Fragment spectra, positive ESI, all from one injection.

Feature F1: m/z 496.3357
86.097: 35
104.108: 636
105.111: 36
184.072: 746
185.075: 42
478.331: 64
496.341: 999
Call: Ion formula C24H51NO7P+; adduct and structure open. Class: Glycerophospholipids. Observed at 7.5 min. Collision energy 20.

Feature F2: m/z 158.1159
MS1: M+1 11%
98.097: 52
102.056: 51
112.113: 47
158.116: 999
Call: Ion formula C8H16NO2+; adduct and structure open. Observed at 7.6 min. Collision energy 20.

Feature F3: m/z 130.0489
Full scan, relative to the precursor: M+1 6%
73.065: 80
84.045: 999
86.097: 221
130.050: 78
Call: Ion formula C5H8NO3+; adduct and structure open. Observed at 7.4 min. Collision energy 20.

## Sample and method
Source: Homo sapiens
Mass spectrometer: Bruker Impact II QqTOF
This injection: clinical group: compensated NAFLD-related cirrhosis; method: HILIC; SeQuant ZIC-pHILIC Column; Bruker Impact II QqTOF; material: serum; chromatography: HILIC; SeQuant ZIC-pHILIC Column
Study: Cirrhosis-related metabolomics study
